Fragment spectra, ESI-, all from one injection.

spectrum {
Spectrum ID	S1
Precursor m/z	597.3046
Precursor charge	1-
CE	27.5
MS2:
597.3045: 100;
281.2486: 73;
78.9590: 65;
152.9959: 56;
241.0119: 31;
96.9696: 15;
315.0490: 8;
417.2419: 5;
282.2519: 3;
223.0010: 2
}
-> lysophosphatidylinositol; LPI 18:1; C27H51O12P; [M-H]-.
Annotated peaks: m/z 78.9590 O3P- | m/z 96.9696 H2O4P- | m/z 152.9959 C3H6O5P- | m/z 241.0119 C6H10O8P- | m/z 281.2486 C18H33O2- | m/z 315.0490 C9H16O10P- | m/z 417.2419 C21H38O6P- loss of C6H12O6 | m/z 597.3045 C27H50O12P- (precursor)

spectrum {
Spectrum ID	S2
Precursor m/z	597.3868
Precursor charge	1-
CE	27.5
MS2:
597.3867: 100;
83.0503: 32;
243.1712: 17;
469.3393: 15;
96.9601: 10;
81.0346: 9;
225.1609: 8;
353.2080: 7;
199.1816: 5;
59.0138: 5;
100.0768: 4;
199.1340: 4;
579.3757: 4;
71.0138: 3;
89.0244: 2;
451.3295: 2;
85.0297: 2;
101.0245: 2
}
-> The ion is C30H53N4O8-. Likely class: Fatty Acyls. Estimated probability 1.00.
Annotated peaks: m/z 59.0138 C2H3O2- | m/z 71.0138 C3H3O2- | m/z 81.0346 C5H5O- | m/z 83.0503 C5H7O- | m/z 85.0297 C4H5O2- | m/z 89.0244 C3H5O3- | m/z 100.0768 C5H10NO- | m/z 101.0245 C4H5O3- | m/z 199.1340 C11H19O3- | m/z 199.1816 C11H23N2O- | m/z 225.1609 C12H21N2O2- | m/z 243.1712 C12H23N2O3- | m/z 353.2080 C18H29N2O5- | m/z 451.3295 C24H43N4O4- loss of C6H10O4 | m/z 469.3393 C24H45N4O5- loss of C6H8O3 | m/z 579.3757 C30H51N4O7- loss of H2O | m/z 597.3867 C30H53N4O8- (precursor)

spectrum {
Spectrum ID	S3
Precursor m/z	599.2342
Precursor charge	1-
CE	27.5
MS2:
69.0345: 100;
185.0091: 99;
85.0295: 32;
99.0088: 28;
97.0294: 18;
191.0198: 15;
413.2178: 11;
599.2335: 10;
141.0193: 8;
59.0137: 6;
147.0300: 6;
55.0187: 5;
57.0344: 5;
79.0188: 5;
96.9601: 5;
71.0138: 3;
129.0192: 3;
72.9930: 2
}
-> Ion formula probably C28H39O14-. Estimated probability 0.60.
Annotated peaks: m/z 55.0187 C3H3O- | m/z 57.0344 C3H5O- | m/z 59.0137 C2H3O2- | m/z 69.0345 C4H5O- | m/z 79.0188 C5H3O- | m/z 85.0295 C4H5O2- | m/z 97.0294 C5H5O2- | m/z 99.0088 C4H3O3- | m/z 141.0193 C6H5O4- | m/z 147.0300 C5H7O5- | m/z 185.0091 C7H5O6- | m/z 191.0198 C6H7O7- | m/z 413.2178 C21H33O8- loss of C7H6O6 | m/z 599.2335 C28H39O14- (precursor)

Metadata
Species named by the depositors: Rostellularia procumbens
Acquired on: Q Exactive
Study: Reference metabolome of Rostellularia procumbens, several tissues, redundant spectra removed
